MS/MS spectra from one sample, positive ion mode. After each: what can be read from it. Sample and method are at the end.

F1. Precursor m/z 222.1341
88.076 47 C4H10NO+
112.076 29 C6H10NO+
118.086 66 C5H12NO2+
130.087 27 C6H12NO2+ (C3H8O3 lost)
132.066 73 C5H10NO3+ (C4H10O2 lost)
132.102 36 C6H14NO2+ (C3H6O3 lost)
190.108 31 C8H16NO4+ (CH4O lost)
204.102 36
204.123 28 C9H18NO4+ (H2O lost)
222.132 100 C9H20NO5+ (precursor)
What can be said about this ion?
Composition C9H20NO5+; not identified further. Confidence 0.98. It comes off at 0.9 min.

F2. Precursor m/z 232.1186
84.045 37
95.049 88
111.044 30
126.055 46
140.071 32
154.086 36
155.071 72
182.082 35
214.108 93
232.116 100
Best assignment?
Unassigned. It comes off at 1.0 min.

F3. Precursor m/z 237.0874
133.076 1
146.060 100 C9H8NO+ (C2H5NO3 lost)
175.087 1
191.083 2
191.119 1
201.066 4
219.077 8 C11H11N2O3+ (H2O lost)
219.113 5
237.087 23 C11H13N2O4+ (precursor)
Identity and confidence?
Composition C11H13N2O4+; not identified further. Confidence 0.99. It comes off at 1.2 min.
Possible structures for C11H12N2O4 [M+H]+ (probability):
3-(3-hydroxy-2-oxo-2,3-dihydro-1H-indol-3-yl)-alanine, NC(CC1(O)C(=O)Nc2ccccc21)C(=O)O: 0.34
O=C(O)C(Cc1c[nH]c2ccc(O)cc12)NO: 0.06
Formylkynurenine, NC(CC(=O)c1ccccc1NC=O)C(=O)O: 0.04
other: 0.56

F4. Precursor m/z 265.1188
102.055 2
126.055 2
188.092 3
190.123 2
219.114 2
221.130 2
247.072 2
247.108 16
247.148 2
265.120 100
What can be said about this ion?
No annotation. It comes off at 1.2 min.

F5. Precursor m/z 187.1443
83.086 6 C6H11+
97.101 12 C7H13+ (C2H6N2O2 lost)
107.086 18 C8H11+ (CH8N2O2 lost)
124.112 8 C8H14N+ (CH5NO2 lost)
125.096 19 C8H13O+ (CH6N2O lost)
135.081 17
142.123 13 C8H16NO+ (CH3NO lost)
152.107 6 C9H14NO+ (H2O + NH3 lost)
153.091 14
170.118 100 C9H16NO2+ (NH3 lost)
Which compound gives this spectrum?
Composition C9H19N2O2+; not identified further. Confidence 1.00. It comes off at 2.8 min.
Possible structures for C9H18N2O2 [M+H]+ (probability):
nonanediamide, NC(=O)CCCCCCCC(N)=O: 0.37
other: 0.63

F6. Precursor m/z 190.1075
81.070 11 C6H9+
83.049 1
93.070 2
109.065 16 C7H9O+ (CH7NO3 lost)
111.044 10 C6H7O2+ (C2H9NO2 lost)
127.075 15 C7H11O2+ (CH5NO2 lost)
137.060 93 C8H9O2+ (2 H2O + NH3 lost)
155.070 35 C8H11O3+ (H2O + NH3 lost)
162.055 12
173.081 100 C8H13O4+ (NH3 lost)
What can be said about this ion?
Composition C8H16NO4+; not identified further. Confidence 1.00. It comes off at 2.9 min.

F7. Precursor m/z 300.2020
89.060 100 C4H9O2+
133.086 61 C6H13O3+
177.112 19
197.129 12
236.092 7
240.160 12
282.098 14
282.135 7
283.121 8
283.176 55 C12H27O7+ (NH3 lost)
Best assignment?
Composition C12H30NO7+; not identified further. Another ion of the same compound would help confirm this. Confidence 0.97. It comes off at 3.0 min.

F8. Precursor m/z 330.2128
87.044 100 C4H7O2+
89.060 10 C4H9O2+
131.070 9 C6H11O3+
175.097 29 C8H15O4+
263.149 8 C12H23O6+ (CH9NO2 lost)
267.087 8
277.108 8
295.082 10
295.119 13
313.129 11
Best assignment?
C13H32NO8+; most likely C13H28O8 as [M+NH4]+. No structure assigned. Confidence 0.90. It comes off at 3.1 min.

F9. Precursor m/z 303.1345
115.087 4
215.119 8 C13H15N2O+ (C3H4O3 lost)
243.113 100 C14H15N2O2+ (C2H4O2 lost)
271.073 5
271.108 46 C15H15N2O3+ (CH4O lost)
275.140 3
284.945 3
285.090 4
285.122 5
303.136 74 C16H19N2O4+ (precursor)
What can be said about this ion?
Composition C16H19N2O4+; not identified further. Confidence 0.99. It comes off at 3.2 min.

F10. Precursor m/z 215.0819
137.060 1
142.065 2
151.076 1
154.065 1
169.076 100 C11H9N2+ (CH2O2 lost)
197.069 2
215.082 91 C12H11N2O2+ (precursor)
Identity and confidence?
C12H11N2O2+; most likely C12H10N2O2 as [M+H]+. No structure assigned. Confidence 0.89. It comes off at 3.3 min.
Possible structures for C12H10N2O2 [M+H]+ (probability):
4,9-dihydro-3H-pyrido[3,4-b]indole-3-carboxylic acid, O=C(O)C1Cc2c([nH]c3ccccc23)C=N1: 0.27
2,3-dihydro-1H-perimidine-2-carboxylic acid, O=C(O)C1Nc2cccc3cccc(c23)N1: 0.04
other: 0.69

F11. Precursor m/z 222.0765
131.049 9 C9H7O+ (C2H5NO3 lost)
148.076 28 C9H10NO+ (C2H2O3 lost)
158.060 13 C10H8NO+ (CH2O2 + H2O lost)
159.044 27 C10H7O2+ (CH5NO2 lost)
175.063 13 C10H9NO2+•
176.071 100 C10H10NO2+ (CH2O2 lost)
176.105 7
204.066 59 C11H10NO3+ (H2O lost)
204.102 92
222.078 56 C11H12NO4+ (precursor)
What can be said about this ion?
Composition C11H12NO4+; not identified further. Confidence 1.00. It comes off at 3.4 min.

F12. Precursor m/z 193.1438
99.081 8 C6H11O+ (C3H10O3 lost)
105.070 10 C8H9+ (CH12O4 lost)
117.091 100 C6H13O2+ (C3H8O2 lost)
119.086 9
147.081 11
147.117 6
148.076 8
161.071 7
175.076 7
175.087 6
What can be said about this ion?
C9H21O4+; most likely C9H20O4 as [M+H]+. No structure assigned. Confidence 0.96. It comes off at 3.4 min.

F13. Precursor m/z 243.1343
84.045 68 C4H6NO+
86.097 100 C5H12N+
113.071 2
129.066 8 C5H9N2O2+
132.102 73 C6H14NO2+
141.066 8 C6H9N2O2+
183.114 2
197.129 63 C10H17N2O2+ (CH2O2 lost)
225.125 3
243.135 16 C11H19N2O4+ (precursor)
Which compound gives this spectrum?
C11H19N2O4+; most likely C11H18N2O4 as [M+H]+. No structure assigned. Confidence 0.83. It comes off at 3.7 min.
Possible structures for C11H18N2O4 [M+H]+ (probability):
3-(5-butan-2-yl-3,6-dioxopiperazin-2-yl)propanoic acid, CCC(C)C1NC(=O)C(CCC(=O)O)NC1=O: 0.07
PyroglutamylIsoleucine, CCC(C)C(NC(=O)C1CCC(=O)N1)C(=O)O: 0.06
Pyroglutamylleucine, CC(C)CC(NC(=O)C1CCC(=O)N1)C(=O)O: 0.05
other: 0.82

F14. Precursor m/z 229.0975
105.070 6 C8H9+
123.081 8
147.081 8 C10H11O+ (C3H2N2O lost)
151.076 9 C9H11O2+ (C4H2N2 lost)
165.091 15
169.086 7
183.092 71 C12H11N2+ (CH2O2 lost)
193.086 5
211.097 7
229.098 100 C13H13N2O2+ (precursor)
Identity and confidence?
C13H13N2O2+; most likely C13H12N2O2 as [M+H]+. No structure assigned. Confidence 0.77. It comes off at 3.7 min.

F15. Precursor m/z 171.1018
79.055 52 C6H7+ (C3H8O3 lost)
93.070 12 C7H9+ (C2H6O3 lost)
97.065 41
107.086 99 C8H11+ (CH2O2 + H2O lost)
111.044 8
111.081 56 C7H11O+ (C2H4O2 lost)
125.096 59 C8H13O+ (CH2O2 lost)
135.081 21 C9H11O+ (2 H2O lost)
153.091 100 C9H13O2+ (H2O lost)
171.102 13 C9H15O3+ (precursor)
Which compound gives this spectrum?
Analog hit: 3-phenyllactic acid | O=C(O)C(O)Cc1ccccc1 | [M+H]+ | delta +4.0313 | +H4. Likely C9H14O3, observed as [M+H]+. Reads as four more hydrogens. The scaffold is a hypothesis. It comes off at 4.2 min.

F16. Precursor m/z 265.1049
113.060 3 C6H9O2+
117.091 2 C6H13O2+
131.070 15 C6H11O3+
145.101 2 C11H13+
159.081 3 C11H11O+
219.100 3 C11H16NaO3+ (CH2O2 lost)
247.059 3
247.135 2
248.128 3
265.105 100 C12H18NaO5+ (precursor)
Identity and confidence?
Composition C12H18NaO5+; not identified further. Another ion of the same compound would help confirm this. Confidence 0.97. It comes off at 4.4 min.

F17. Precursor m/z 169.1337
79.054 22 C6H7+ (C3H10N2O lost)
81.070 4 C6H9+ (C3H8N2O lost)
82.065 6 C5H8N+ (C4H9NO lost)
83.086 3
107.086 20 C8H11+ (CH6N2O lost)
109.065 2
124.112 100 C8H14N+ (CH3NO lost)
128.107 9 C7H14NO+ (C2H3N lost)
152.107 12 C9H14NO+ (NH3 lost)
169.134 5 C9H17N2O+ (precursor)
Best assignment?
Composition C9H17N2O+; not identified further. Confidence 1.00. It comes off at 4.5 min.

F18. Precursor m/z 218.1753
88.076 2
104.071 100 C4H10NO2+
114.128 3
123.080 4 C8H11O+ (C3H13NO2 lost)
151.076 4
155.107 2
183.102 7
200.201 2
201.112 2
218.176 32 C11H24NO3+ (precursor)
Best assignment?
Composition C11H24NO3+; not identified further. Confidence 0.99. It comes off at 5.5 min.

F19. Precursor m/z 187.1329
81.070 48 C6H9+
83.086 22 C6H11+
93.070 16 C7H9+ (C3H10O3 lost)
105.070 5 C8H9+ (C2H10O3 lost)
109.101 7 C8H13+ (C2H6O3 lost)
111.081 7 C7H11O+ (C3H8O2 lost)
123.117 100 C9H15+ (CH2O2 + H2O lost)
133.101 35 C10H13+ (3 H2O lost)
151.112 8 C10H15O+ (2 H2O lost)
187.133 24 C10H19O3+ (precursor)
What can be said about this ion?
C10H19O3+; most likely C10H18O3 as [M+H]+. No structure assigned. Confidence 0.89. It comes off at 6.3 min.

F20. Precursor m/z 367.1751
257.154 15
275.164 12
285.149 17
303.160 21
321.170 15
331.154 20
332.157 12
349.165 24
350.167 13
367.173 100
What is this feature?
Unknown. It comes off at 6.6 min.

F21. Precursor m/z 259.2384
95.086 3
99.044 4 C5H7O2+
139.112 4
163.112 4
191.107 4
198.186 100 C12H24NO+ (C2H7NO lost)
209.118 5
227.128 8
242.212 11 C14H28NO2+ (NH3 lost)
259.239 21 C14H31N2O2+ (precursor)
Annotation?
C14H31N2O2+; most likely C14H30N2O2 as [M+H]+. No structure assigned. Confidence 0.93. It comes off at 7.0 min.
Possible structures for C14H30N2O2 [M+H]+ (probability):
N-[2-(2-hydroxyethylamino)ethyl]decanamide, CCCCCCCCCC(=O)NCCNCCO: 0.15
other: 0.85

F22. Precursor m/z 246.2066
88.076 7 C4H10NO+
102.092 3
104.071 100 C4H10NO2+
106.086 6 C4H12NO2+
142.159 3
183.138 2
211.133 1
228.185 1
228.233 7
246.207 33 C13H28NO3+ (precursor)
What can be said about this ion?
Composition C13H28NO3+; not identified further. Confidence 0.99. It comes off at 7.3 min.

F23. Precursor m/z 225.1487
81.070 13 C6H9+
95.086 14 C7H11+
119.086 18 C9H11+
123.081 19 C8H11O+
133.101 12 C10H13+ (C3H8O3 lost)
161.133 49 C12H17+ (CH2O2 + H2O lost)
179.143 16 C12H19O+ (CH2O2 lost)
189.128 16 C13H17O+ (2 H2O lost)
207.138 100 C13H19O2+ (H2O lost)
225.149 16 C13H21O3+ (precursor)
Which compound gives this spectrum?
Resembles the [M+H-2H2O]+ spectrum of FA 18:2;O3 (m/z 293.2111); the precursor differs by -C5H8. Ion formula C13H21O3+. The scaffold is a hypothesis. It comes off at 7.3 min.

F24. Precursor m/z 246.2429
88.076 7
102.092 3
104.071 86
106.086 5
182.182 3
183.138 2
226.181 5
228.187 16
228.232 6 C14H30NO+ (H2O lost)
246.243 100 C14H32NO2+ (precursor)
Annotation?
Composition C14H32NO2+; not identified further. Confidence 0.98. It comes off at 7.4 min.

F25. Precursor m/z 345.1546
83.049 11 C5H7O+
101.060 5 C5H9O2+
111.044 20 C6H7O2+
127.075 6 C7H11O2+
129.055 8 C6H9O3+
155.070 100 C8H11O3+
173.081 71 C8H13O4+
199.096 3
217.107 33 C10H17O5+
345.156 59 C16H25O8+ (precursor)
Which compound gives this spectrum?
Composition C16H25O8+; not identified further. Confidence 0.99. It comes off at 7.5 min.

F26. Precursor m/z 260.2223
104.071 100 C4H10NO2+
113.060 1
116.071 1
141.091 1
156.175 3
225.149 1
242.202 2
260.222 34 C14H30NO3+ (precursor)
Best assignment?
Ion formula probably C14H30NO3+. Confidence 0.85. It comes off at 8.1 min.

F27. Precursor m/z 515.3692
76.040 35 C2H6NO2+
81.070 17 C6H9+
95.086 26 C7H11+
109.101 29 C8H13+
215.180 15 C16H23+
233.190 23 C16H25O+
251.201 50 C16H27O2+
280.227 19 C17H30NO2+
308.222 36 C18H30NO3+
326.233 100 C18H32NO4+
Annotation?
C27H51N2O7+; most likely C27H47NO7 as [M+NH4]+. No structure assigned. Class: Carboxylic acids and derivatives. Confidence 0.87. It comes off at 8.1 min.

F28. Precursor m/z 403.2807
146.081 1
198.185 18 C12H24NO+
206.103 1
226.217 100 C14H28NO+
240.233 3
270.243 88 C16H32NO2+
284.222 54 C16H30NO3+
Identity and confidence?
C20H39N2O6+; most likely C20H38N2O6 as [M+H]+. No structure assigned. Confidence 0.87. It comes off at 8.3 min.
Possible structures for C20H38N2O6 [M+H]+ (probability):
CCCCCCCCCCCC(=O)N(CCO)CCN(CC(=O)O)CC(=O)O: 0.28
CCCCCCCCCCCC(=O)NCCN(CCOCC(=O)O)CC(=O)O: 0.08
other: 0.64

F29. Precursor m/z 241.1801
95.086 21 C7H11+
145.101 14 C11H13+ (C3H12O3 lost)
147.117 31 C11H15+ (C3H10O3 lost)
163.112 16 C11H15O+ (C3H10O2 lost)
163.148 16 C12H19+ (C2H6O3 lost)
177.164 28 C13H21+ (CH2O2 + H2O lost)
187.148 18 C14H19+ (3 H2O lost)
205.159 19 C14H21O+ (2 H2O lost)
223.170 100 C14H23O2+ (H2O lost)
227.128 17
What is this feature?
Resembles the [M+H]+ spectrum of FA 18:2;O (m/z 297.2424); the precursor differs by -C4H8. Likely C14H24O3, observed as [M+H]+. Reads as C4H8 fewer (shorter chain). Treat the relationship as a lead only. It comes off at 8.6 min.

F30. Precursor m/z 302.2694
81.070 21 C6H9+
95.086 30 C7H11+
109.101 28 C8H13+
111.081 21 C7H11O+
121.101 34 C9H13+
203.180 61 C15H23+ (C2H13NO3 lost)
221.190 42 C15H25O+ (C2H11NO2 lost)
236.238 19 C16H30N+ (CH6O3 lost)
266.248 100 C17H32NO+ (2 H2O lost)
267.196 37
Identity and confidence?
C17H36NO3+; most likely C17H35NO3 as [M+H]+. No structure assigned. Confidence 0.83. It comes off at 8.6 min.

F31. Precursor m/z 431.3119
81.070 2
95.086 2
109.065 2
109.101 2
119.086 1
240.233 2
254.248 45 C16H32NO+
298.274 100 C18H36NO2+
312.254 43 C18H34NO3+
413.231 1
What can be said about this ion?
C22H43N2O6+; most likely C22H42N2O6 as [M+H]+. No structure assigned. Confidence 0.86. It comes off at 9.5 min.
Possible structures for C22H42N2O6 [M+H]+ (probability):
CCCCCCCCCCCCCC(=O)N(CCO)CCN(CC(=O)O)CC(=O)O: 0.58
other: 0.42

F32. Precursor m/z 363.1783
137.058 1
149.060 1
249.110 100 C12H18NaO4+
363.177 11 C18H28NaO6+ (precursor)
Which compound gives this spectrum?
Composition C18H28NaO6+; not identified further. Confidence 0.94. It comes off at 9.5 min.

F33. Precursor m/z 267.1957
81.070 14 C6H9+
95.086 18 C7H11+
107.086 12 C8H11+
109.101 14 C8H13+
121.101 13 C9H13+
137.096 13 C9H13O+
203.180 19 C15H23+ (CH2O2 + H2O lost)
221.190 37 C15H25O+ (CH2O2 lost)
249.185 100 C16H25O2+ (H2O lost)
267.197 14 C16H27O3+ (precursor)
Identity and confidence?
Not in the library, but it fragments like FA 18:2;O offset by -30.0470 = -C2H6. Ion C16H27O3+, neutral C16H26O3. Treat the relationship as a lead only. It comes off at 9.6 min.

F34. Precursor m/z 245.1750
81.070 23 C6H9+
83.086 27 C6H11+
93.070 26 C7H9+
107.086 22 C8H11+
121.101 17 C9H13+
149.133 100 C11H17+ (C2H8O4 lost)
159.117 23 C12H15+ (CH10O4 lost)
167.143 53 C11H19O+ (C2H6O3 lost)
177.127 17 C12H17O+ (CH8O3 lost)
245.175 64 C13H25O4+ (precursor)
What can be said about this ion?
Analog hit: Dodecanedioic acid | O=C(O)CCCCCCCCCCC(=O)O | [M+H]+ | delta +14.0157 | +CH2. Likely C13H24O4, observed as [M+H]+. Reads as one more CH2 (methylated form or homolog). The link is tentative. It comes off at 9.6 min.

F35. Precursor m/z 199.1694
81.070 27 C6H9+
83.086 57 C6H11+
93.070 33 C7H9+
97.065 23 C6H9O+
107.086 33 C8H11+ (C4H12O2 lost)
109.101 16 C8H13+ (C4H10O2 lost)
111.117 18 C8H15+ (C4H8O2 lost)
121.101 24 C9H13+ (C3H10O2 lost)
149.133 100 C11H17+ (CH6O2 lost)
167.143 42 C11H19O+ (CH4O lost)
Identity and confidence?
Level 3: related to FA 14:1 methyl ester, with -C3H6 (-42.0470 Da). Ion C12H23O2+, neutral C12H22O2. Reads as C3H6 fewer (shorter chain). The formula is firmer than the structure. It comes off at 9.6 min.

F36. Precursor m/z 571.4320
76.040 36 C2H6NO2+
81.070 17 C6H9+
95.086 29 C7H11+
109.101 25 C8H13+
228.196 16 C13H26NO2+
233.190 23 C16H25O+
251.201 47 C16H27O2+
280.228 18 C17H30NO2+
308.223 34 C18H30NO3+
326.233 100 C18H32NO4+
Annotation?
C31H59N2O7+; most likely C31H55NO7 as [M+NH4]+. No structure assigned. Class: Carboxylic acids and derivatives. Confidence 0.98. It comes off at 9.8 min.

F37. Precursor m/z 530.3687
76.040 48 C2H6NO2+
81.070 24 C6H9+
95.086 37 C7H11+
109.101 33 C8H13+
215.180 20 C16H23+
233.190 29 C16H25O+
251.201 58 C16H27O2+
280.227 24 C17H30NO2+
308.222 36 C18H30NO3+
326.233 100 C18H32NO4+
Which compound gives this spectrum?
C28H52NO8+; most likely C28H51NO8 as [M+H]+. No structure assigned. Class: Carboxylic acids and derivatives. Confidence 0.97. It comes off at 9.8 min.

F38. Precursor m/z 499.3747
76.040 69 C2H6NO2+
95.086 24 C7H11+
109.101 39 C8H13+
172.133 27 C9H18NO2+
173.118 29 C9H17O3+
217.195 31 C16H25+
235.206 24 C16H27O+
271.227 62 C16H31O3+
310.238 53 C18H32NO3+
328.249 100 C18H34NO4+
Identity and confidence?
Composition C27H51N2O6+; not identified further. Confidence 0.98. It comes off at 10.1 min.

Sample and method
Mass spectrometer: Q Exactive
Sample: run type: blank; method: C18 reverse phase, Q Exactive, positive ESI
Data set: Lab ETNP 2017 and 2018
